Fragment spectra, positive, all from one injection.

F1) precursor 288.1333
[96.0672, 14]
[109.0749, 100] C6H9N2+
[110.0793, 9]
[126.1025, 20] C6H12N3+
[135.0529, 12]
[153.0651, 35] C7H9N2O2+
[170.0963, 52] C12H12N+
[227.1386, 12]
[242.1291, 22] C14H16N3O+ loss of CH2O2
[244.1211, 15] C14H16N2O2+•
[244.1466, 33]
[270.1265, 18]
[273.1196, 9]
[288.1333, 39] precursor
ID: Ion formula C15H18N3O3+; adduct and structure open. RT = 2.4 min

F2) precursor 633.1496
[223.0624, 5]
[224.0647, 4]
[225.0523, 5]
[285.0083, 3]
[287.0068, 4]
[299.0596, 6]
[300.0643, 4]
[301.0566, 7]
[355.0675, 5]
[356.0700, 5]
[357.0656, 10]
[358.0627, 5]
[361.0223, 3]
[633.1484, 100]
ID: Unknown. RT = 8.2 min

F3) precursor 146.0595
[117.0576, 85] C8H7N+•
[118.0649, 100] C8H8N+ loss of CO
[119.0709, 10]
ID: Ion formula C9H8NO+; adduct and structure open. RT = 3.1 min

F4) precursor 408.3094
[100.0763, 25] C5H10NO+
[159.1185, 31]
[185.1288, 28]
[197.1305, 23] C15H17+
[199.1469, 39] C15H19+
[209.1317, 57] C16H17+
[211.1479, 33] C16H19+
[213.1629, 51] C16H21+
[227.1417, 59]
[227.1774, 29]
[319.2393, 47] C24H31+ loss of H11NO4
[337.2515, 100] C24H33O+ loss of H9NO3
[354.2777, 74] C24H36NO+ loss of 3 H2O
[355.2769, 23]
ID: Level 3: related to the [M+H]+ ion of glycocholic acid, CC(CCC(=O)NCC(=O)O)C1CCC2C3C(O)CC4CC(O)CCC4(C)C3CC(O)C12C, with -C2H2O2 (-58.0055 Da). 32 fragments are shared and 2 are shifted. That gives C24H41NO4 ([M+H]+). The scaffold is a hypothesis. RT = 4.6 min

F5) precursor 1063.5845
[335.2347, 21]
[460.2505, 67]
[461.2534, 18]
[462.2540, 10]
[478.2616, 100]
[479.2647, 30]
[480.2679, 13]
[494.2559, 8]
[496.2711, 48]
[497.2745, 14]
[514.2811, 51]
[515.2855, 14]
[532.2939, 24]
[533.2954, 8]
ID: Ion formula C52H91N2O16S2+; adduct and structure open. Class: Steroids and steroid derivatives. RT = 3.6 min

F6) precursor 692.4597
[103.0386, 81] C4H7O3+
[121.0649, 20] C8H9O+
[131.0678, 16]
[133.0851, 18]
[147.0639, 29] C6H11O4+
[165.0914, 27]
[177.1138, 17]
[184.0729, 62] C5H15NO4P+
[191.0924, 21] C11H13NO2+•
[207.1232, 16]
[209.1226, 15]
[247.2057, 100] C17H27O+
[291.2304, 90] C19H31O2+
[335.2523, 15]
ID: Formula only (level 4): ion C39H67NO7P+; adduct uncertain. RT = 6.5 min

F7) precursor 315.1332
[226.1025, 4]
[227.1161, 17] C14H15N2O+ loss of C3H4O3
[251.1177, 12] C16H15N2O+ loss of CH2O2 + H2O
[255.1108, 100] C15H15N2O2+ loss of C2H4O2
[256.1138, 17]
[267.1046, 7]
[297.1229, 13] C17H17N2O3+ loss of H2O
[315.1317, 14] precursor
ID: C17H19N2O4+; most likely C17H18N2O4 as [M+H]+. No structure assigned. RT = 2.6 min.
Chance of each structure for C17H18N2O4 [M+H]+: DMCM, CCc1c(C(=O)OC)ncc2[nH]c3cc(OC)c(OC)cc3c12, p=17%; not listed, p=83%

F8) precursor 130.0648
[103.0537, 16] C8H7+ loss of HCN
[104.0484, 1] C7H6N+ loss of C2H2
[128.0507, 3]
[130.0644, 100] precursor
ID: Ion formula C9H8N+; adduct and structure open. RT = 1.4 min

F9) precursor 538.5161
[167.0534, 13]
[252.2673, 10] C17H34N+
[264.2666, 100] C18H34N+
[265.2700, 23]
[282.2777, 16] C18H36NO+
[299.0589, 27]
[300.0624, 7]
[301.0561, 4]
ID: Lipid: Cer 18:1;O2/16:0 (C34H67NO3, [M+H]+). RT = 9.5 min

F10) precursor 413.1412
[110.0924, 6]
[120.0819, 6]
[129.1093, 5]
[136.0605, 92]
[162.0034, 7]
[162.0420, 100] C8H6N2O2+•
[163.0459, 10]
[181.1376, 6]
[188.0744, 5]
[281.0968, 23]
[282.0938, 5]
ID: Level 3: C15H20N6O8 | [M+H]+ | N6-Threonylcarbamoyladenosine or isomer | O=C(O)C(NC(=O)Nc1ncnc2c1ncn2C1OC(CO)C(O)C1O)C(C)O. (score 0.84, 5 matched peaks). RT = 2.3 min

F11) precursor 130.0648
[102.0479, 2]
[103.0545, 13] C8H7+ loss of HCN
[104.0550, 1]
[128.0202, 1]
[128.0498, 4]
[130.0652, 100] precursor
ID: Ion formula C9H8N+; adduct and structure open. RT = 5.4 min

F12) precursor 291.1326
[158.0957, 7] C11H12N+
[172.0983, 6]
[185.1058, 6] C12H13N2+
[186.1140, 21] C12H14N2+•
[199.1219, 12] C13H15N2+ loss of C2H4O4
[200.1314, 6]
[211.1232, 20] C14H15N2+ loss of CH4O4
[214.1099, 17] C13H14N2O+•
[227.1171, 40] C14H15N2O+ loss of CH2O2 + H2O
[228.1246, 8]
[245.1263, 27] C14H17N2O2+ loss of CH2O2
[273.1233, 100] C15H17N2O3+ loss of H2O
[274.1271, 15]
[291.1338, 13] precursor
ID: C15H19N2O4+; most likely C15H18N2O4 as [M+H]+. No structure assigned. RT = 1.4 min

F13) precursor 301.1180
[162.0542, 31] C9H8NO2+
[198.0811, 21]
[210.0916, 20] C14H12NO+ loss of C2H5NO3
[212.0961, 32]
[213.1022, 49] C13H13N2O+ loss of C3H4O3
[226.0706, 25]
[227.0801, 25] C13H11N2O2+ loss of C3H6O2
[227.1175, 63] C14H15N2O+ loss of C2H2O3
[228.1021, 24] C14H14NO2+ loss of C2H3NO2
[240.0877, 45] C14H12N2O2+•
[241.0949, 100] C14H13N2O2+ loss of C2H4O2
[242.0972, 29]
[255.1126, 95] C15H15N2O2+ loss of CH2O2
[256.0945, 86] C15H14NO3+ loss of CH3NO
ID: C16H17N2O4+; most likely C16H16N2O4 as [M+H]+. No structure assigned. RT = 3.4 min

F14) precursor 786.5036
[120.9649, 26]
[164.0076, 64] C2H8NNaO4P+
[415.2167, 6]
[487.2201, 7] C25H37NaO6P+
[623.5025, 35]
[624.5067, 16]
[645.4838, 100]
[646.4875, 43]
[647.4866, 11]
[743.4599, 40] C41H69NaO8P+ loss of C2H5N
[744.4637, 19]
[783.1863, 13]
[784.1877, 11]
[786.5046, 38] precursor
ID: C43H74NNaO8P+; most likely C43H74NO8P as [M+Na]+. No structure assigned. RT = 9.0 min

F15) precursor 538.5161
[252.2661, 12] C17H34N+
[264.2664, 100] C18H34N+
[265.2695, 20]
[282.2760, 14] C18H36NO+
[299.0593, 6]
ID: Level 3: Cer 18:1;O2/16:0 | C34H67NO3 | [M+H]+. RT = 9.4 min

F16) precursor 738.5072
[95.0861, 12] C7H11+
[147.1127, 8]
[184.0291, 9]
[184.0746, 55] C12H10NO+
[201.1617, 14] C15H21+
[239.2434, 11]
[313.2724, 80] C19H37O3+
[314.2750, 12]
[328.2643, 18]
[560.4953, 15]
[561.5044, 9]
[595.4752, 9]
[597.4843, 100] C39H65O4+
[598.4894, 44]
ID: Ion formula C41H73NO8P+; adduct and structure open. Class: Glycerophospholipids. RT = 8.7 min

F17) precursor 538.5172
[167.0562, 13]
[225.0403, 5]
[239.0950, 5]
[252.2667, 12] C17H34N+
[264.2669, 100] C18H34N+
[265.2702, 19]
[282.2757, 15] C18H36NO+
[299.0607, 36]
[300.0605, 9]
[301.0580, 7]
[344.9744, 6]
ID: ceramide; Cer 18:1;O2/16:0; C34H67NO3; [M+H]+. RT = 9.5 min

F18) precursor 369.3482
[95.0850, 29] C7H11+
[105.0702, 38] C8H9+
[109.0995, 31]
[119.0849, 17] C9H11+
[121.0993, 18]
[133.0991, 30]
[135.1156, 47] C10H15+
[147.1172, 100] C11H15+
[149.1292, 18]
[161.1326, 64] C12H17+
[175.1476, 44] C13H19+
[201.1654, 16]
[215.1767, 22]
[369.3480, 43] precursor
ID: Ion formula C27H45+; adduct and structure open. RT = 9.3 min

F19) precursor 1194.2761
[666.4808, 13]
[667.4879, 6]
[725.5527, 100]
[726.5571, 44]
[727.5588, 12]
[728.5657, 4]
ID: No annotation. RT = 8.6 min

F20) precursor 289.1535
[130.0675, 30]
[132.0446, 21] C8H6NO+
[158.0600, 100] C10H8NO+
[159.0689, 10]
[160.0755, 18] C10H10NO+
[188.0720, 18]
[196.0948, 12] C10H14NO3+ loss of C6H7N
[202.1068, 10]
[205.0762, 55] C14H9N2+ loss of C2H12O3
[206.0796, 12]
[213.0906, 12] C14H13O2+ loss of C2H8N2O
[243.1514, 21]
[245.1132, 10]
[289.1528, 46]
ID: C16H21N2O3+; most likely C16H20N2O3 as [M+H]+. No structure assigned. RT = 2.9 min

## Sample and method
Source given for the study: animalia
Mass spectrometer: maXis
Preparation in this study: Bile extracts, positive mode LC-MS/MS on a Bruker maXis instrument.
Sample metadata: method: positive mode LC-MS/MS, maXis; material: bile
Study: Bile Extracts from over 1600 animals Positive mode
